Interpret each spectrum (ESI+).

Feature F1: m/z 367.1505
large at m/z 144.0810 [C10H10N+] 156.0811 [C11H10N+] 170.0601 [C11H8NO+] 184.0761 [C12H10NO+] 188.0707 [C11H10NO2+] 202.0865 [C12H12NO2+] 229.0973 [C13H13N2O2+] 230.0816 [C13H12NO3+] 247.1079 332.1136 [C17H18NO6+] 367.1505 [precursor].
medium at m/z 85.0287 [C4H5O2+] 103.0392 130.0653 [C9H8N+] 132.0810 [C9H10N+] 146.0606 [C9H8NO+] 160.0760 [C10H10NO+] 168.0814 [C12H10N+] 182.0600 [C12H8NO+] 183.0912 [C12H11N2+] 186.0919 [C12H12NO+] 198.0924 [C13H12NO+] 205.0977 208.0763 [C14H10NO+] 212.0714 224.0708 230.1026 231.0841 254.0811 258.1128 [C15H16NO3+] 276.1244 [C15H18NO4+] 296.0912 314.1024 [C17H16NO5+] 331.1283 349.1373 350.1247.
Interpretation: Tentative: 1-beta-D-Glucopyranosyl-L-tryptophan (C17H22N2O7, [M+H]+), NC(Cc1cn(C2OC(CO)C(O)C(O)C2O)c2ccccc12)C(=O)O, or a close isomer. RT 27 s.

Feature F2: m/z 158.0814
large at m/z 87.0442 [C4H7O2+] 88.0395 [C3H6NO2+] 112.0759 [C6H10NO+] 158.0815 [precursor].
medium at m/z 55.9349 57.0340 [C3H5O+] 69.0339 [C4H5O+] 69.0704 [C5H9+] 72.0448 [C3H6NO+] 72.9375 84.0810 [C5H10N+] 94.0653 [C6H8N+] 97.0079 106.9922 112.0218 125.0027 128.9508 135.9454 140.0706 [C7H10NO2+] 146.9617.
small at m/z 88.9688 90.9478 107.9503 113.0792 122.0602 [C7H8NO+] 123.0440 125.9612 153.9561.
Interpretation: Ion formula C7H12NO3+; adduct and structure open. RT 27 s.

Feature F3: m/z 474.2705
large at m/z 123.1168 [C9H15+] 260.1493 [C12H22NO5+] 474.2706 [precursor].
medium at m/z 81.0700 [C6H9+] 84.0808 [C5H10N+] 99.0443 [C5H7O2+] 115.0388 [C5H7O3+] 146.1173 [C7H16NO2+] 159.0658 [C7H11O4+] 220.1189 [C9H18NO5+].
small at m/z 141.0262 210.0755 261.1533.
Interpretation: C23H40NO9+; most likely C23H39NO9 as [M+H]+. No structure assigned. RT 204 s.
Chance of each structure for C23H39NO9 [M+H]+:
- COC(=O)CCC(=O)OCCOCCN1C(C)(C)CC(OC(=O)CCC(=O)OC)CC1(C)C (in silico) 0.22
- not listed 0.78

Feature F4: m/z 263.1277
large at m/z 95.0491 [C6H7O+] 133.0648 [C9H9O+] 263.1287 [precursor].
medium at m/z 57.0340 [C3H5O+] 67.0549 [C5H7+] 84.9596 99.0444 [C5H7O2+] 133.1013 [C10H13+] 135.0804 [C9H11O+].
Interpretation: Ion formula C15H19O4+; adduct and structure open. RT 395 s.

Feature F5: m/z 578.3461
large at m/z 71.0495 [C4H7O+] 437.3263 [C26H45O5+].
medium at m/z 69.0702 [C5H9+] 74.0504 81.0698 [C6H9+] 95.0857 [C7H11+] 97.9149 99.0441 [C5H7O2+] 173.0823 224.2687 285.7640 421.2158.
Interpretation: Ion formula C28H53NO9P+; adduct and structure open. RT 403 s.

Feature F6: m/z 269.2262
large at m/z 269.2261 [precursor].
medium at m/z 131.0860 [C10H11+] 142.9549 157.1015 [C12H13+] 171.1175 [C13H15+] 185.1328 [C14H17+] 199.1476 [C15H19+] 201.1641 [C15H21+] 227.1802 [C17H23+] 246.9771 252.1709.
small at m/z 121.9949.
Interpretation: Ion formula C20H29+; adduct and structure open. RT 444 s.

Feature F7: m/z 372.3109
large at m/z 60.0448 [C2H6NO+] 106.0498 [C3H8NO3+].
medium at m/z 57.0705 [C4H9+] 62.9524 88.0398 [C3H6NO2+] 211.2384.
Interpretation: Ion formula C21H42NO4+; adduct and structure open. RT 459 s.

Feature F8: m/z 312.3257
large at m/z 312.3261 [precursor].
medium at m/z 59.0145 223.1254 256.2646 [C16H34NO+].
Interpretation: Ion formula C20H42NO+; adduct and structure open. RT 515 s.
Chance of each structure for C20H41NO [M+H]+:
- N-tert-butylhexadecanamide, CCCCCCCCCCCCCCCC(=O)NC(C)(C)C 0.12
- Palmitamide, N-isobutyl-, CCCCCCCCCCCCCCCC(=O)NCC(C)C 0.08
- N-butylhexadecanamide, CCCCCCCCCCCCCCCC(=O)NCCCC 0.04
- not listed 0.76

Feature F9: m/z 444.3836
large at m/z 444.3842 [precursor].
medium at m/z 81.0700 [C6H9+] 426.3740 [C29H48NO+].
small at m/z 58.0291 [C2H4NO+] 95.0857 [C7H11+] 101.1365 126.1271 [C8H16N+] 135.1170 [C10H15+] 145.1019 [C11H13+] 159.1168 [C12H15+] 177.9078 232.0429 358.8882 369.3505 374.0354 402.1628 427.3669.
Interpretation: Ion formula C29H50NO2+; adduct and structure open. RT 604 s.

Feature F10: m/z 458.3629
large at m/z 81.0700 [C6H9+] 458.3620 [precursor].
medium at m/z 57.0703 [C4H9+] 69.0702 [C5H9+] 71.0859 [C5H11+] 83.0854 [C6H11+] 93.0700 [C7H9+] 95.0855 [C7H11+] 107.0855 [C8H11+] 109.1013 [C8H13+] 121.1013 [C9H13+] 131.0856 [C10H11+] 133.1016 [C10H13+] 135.1165 [C10H15+] 145.1013 [C11H13+] 149.1323 [C11H17+] 159.1174 [C12H15+] 171.1169 [C13H15+] 185.1329 [C14H17+].
small at m/z 58.9413 79.0544 [C6H7+] 105.0704 [C8H9+] 123.1166 [C9H15+] 142.8848 157.1010 [C12H13+] 185.0858 199.1471 237.1645 [C18H21+] 339.3026 412.3591 [C28H46NO+].
Interpretation: Ion formula C29H48NO3+; adduct and structure open. RT 604 s.

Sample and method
Source: Mus musculus
Instrument: Q Exactive
Preparation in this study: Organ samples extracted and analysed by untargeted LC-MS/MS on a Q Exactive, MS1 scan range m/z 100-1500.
Material: brain
Sex: female
Dataset: ABX 3D Mouse Plates 22-28
Keywords: 3DMouse
